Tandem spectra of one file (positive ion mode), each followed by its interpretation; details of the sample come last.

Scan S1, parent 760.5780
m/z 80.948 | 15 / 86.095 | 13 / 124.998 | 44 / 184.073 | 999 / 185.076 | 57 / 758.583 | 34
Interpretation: C42H83NO8P+; most likely C42H82NO8P as [M+H]+. No structure assigned. (p = 0.93). Retention 440 s.
Peaks:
m/z 184.073 C5H15NO4P+
m/z 124.998 C2H6O4P+

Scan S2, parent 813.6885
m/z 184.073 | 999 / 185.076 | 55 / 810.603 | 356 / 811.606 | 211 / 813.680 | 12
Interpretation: C47H94N2O6P+; most likely C47H93N2O6P as [M+H]+. No structure assigned. (p = 0.94). Retention 350 s.
Peaks:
m/z 813.680 C47H94N2O6P+ (precursor)
m/z 184.073 C5H15NO4P+

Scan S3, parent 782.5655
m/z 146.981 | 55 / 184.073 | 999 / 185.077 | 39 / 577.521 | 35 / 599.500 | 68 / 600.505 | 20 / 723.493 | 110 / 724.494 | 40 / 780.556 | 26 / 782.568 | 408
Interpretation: The ion is C42H82NNaO8P+. (p = 0.97). Retention 359 s.
Peaks:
m/z 782.568 C42H82NNaO8P+ (precursor)
m/z 723.493 C39H73NaO8P+ (loss of C3H9N)
m/z 146.981 C2H5NaO4P+

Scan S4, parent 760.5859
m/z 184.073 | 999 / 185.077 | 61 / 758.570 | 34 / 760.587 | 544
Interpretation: C42H83NO8P+; most likely C42H82NO8P as [M+H]+. No structure assigned. Likely class: Glycerophospholipids. (p = 0.96). Retention 361 s.

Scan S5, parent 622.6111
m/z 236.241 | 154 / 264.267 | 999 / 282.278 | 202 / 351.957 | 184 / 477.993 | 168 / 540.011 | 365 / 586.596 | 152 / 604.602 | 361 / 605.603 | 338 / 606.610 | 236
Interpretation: Head-group and chain ions give ceramide: Cer 18:1;O2/22:0, C40H79NO3, [M+H]+. Retention 395 s.
Peaks:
m/z 604.602 C40H78NO2+ (loss of H2O)
m/z 586.596 C40H76NO+ (loss of 2 H2O)
m/z 282.278 C18H36NO+
m/z 264.267 C18H34N+

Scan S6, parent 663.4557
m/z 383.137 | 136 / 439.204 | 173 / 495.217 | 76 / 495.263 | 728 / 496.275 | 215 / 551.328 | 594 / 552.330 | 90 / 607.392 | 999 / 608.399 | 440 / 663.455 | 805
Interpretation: Formula C42H63O4P, ion [M+H]+. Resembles Tris(2,4-di-tert-butylphenyl)phosphate (CC(C)(C)c1ccc(OP(=O)(Oc2ccc(C(C)(C)C)cc2C(C)(C)C)Oc2ccc(C(C)(C)C)cc2C(C)(C)C)c(C(C)(C)C)c1) but not peak for peak; possibly an isomer. Retention 378 s.
Peaks:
m/z 663.455 C42H64O4P+ (precursor)
m/z 607.392 C38H56O4P+ (loss of C4H8)
m/z 551.328 C34H48O4P+
m/z 495.263 C30H40O4P+
m/z 439.204 C26H32O4P+
m/z 383.137 C22H24O4P+

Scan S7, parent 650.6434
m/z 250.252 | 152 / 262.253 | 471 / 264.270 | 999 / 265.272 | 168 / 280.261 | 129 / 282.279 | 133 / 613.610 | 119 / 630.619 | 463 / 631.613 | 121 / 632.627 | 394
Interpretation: Fragments are those of a ceramide. Mass fits Cer 42:1;O2, C42H83NO3, as [M+H]+. Retention 407 s.
Peaks:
m/z 632.627 C42H82NO2+ (loss of H2O)
m/z 282.279 C18H36NO+
m/z 280.261 C18H34NO+
m/z 264.270 C18H34N+
m/z 262.253 C18H32N+
m/z 250.252 C17H32N+

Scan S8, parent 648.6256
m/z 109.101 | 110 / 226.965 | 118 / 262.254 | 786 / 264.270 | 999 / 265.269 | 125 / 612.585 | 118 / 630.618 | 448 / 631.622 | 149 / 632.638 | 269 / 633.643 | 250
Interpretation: ceramide; Cer 42:2;O2; C42H81NO3; [M+H]+. Sum composition; the individual chains are not resolved. Retention 411 s.
Peaks:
m/z 630.618 C42H80NO2+ (loss of H2O)
m/z 264.270 C18H34N+
m/z 262.254 C18H32N+
m/z 109.101 C8H13+

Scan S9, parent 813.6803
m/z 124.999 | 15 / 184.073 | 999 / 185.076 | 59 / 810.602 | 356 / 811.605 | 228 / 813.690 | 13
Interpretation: SM 42:2;O2, C47H93N2O6P, [M+H]+; sphingomyelin by its class-specific fragments. Retention 359 s.
Peaks:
m/z 813.690 C47H94N2O6P+ (precursor)
m/z 184.073 C5H15NO4P+

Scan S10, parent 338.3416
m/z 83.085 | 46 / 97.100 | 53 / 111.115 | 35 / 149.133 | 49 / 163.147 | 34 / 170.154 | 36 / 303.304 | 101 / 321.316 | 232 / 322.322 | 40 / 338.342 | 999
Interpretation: FA 22:1 amide, C22H43NO, [M+H]+ (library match). Double-bond position and branching are not determined. Retention 356 s.
Peaks:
m/z 338.342 C22H44NO+ (precursor)
m/z 321.316 C22H41O+ (loss of NH3)
m/z 303.304 C22H39+ (loss of H2O + NH3)
m/z 170.154 C10H20NO+
m/z 163.147 C12H19+
m/z 149.133 C11H17+
m/z 111.115 C8H15+
m/z 97.100 C7H13+
m/z 83.085 C6H11+

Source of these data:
Source: Homo sapiens
Mass spectrometer: maXis
Data set: DrugMetabolism
Tags: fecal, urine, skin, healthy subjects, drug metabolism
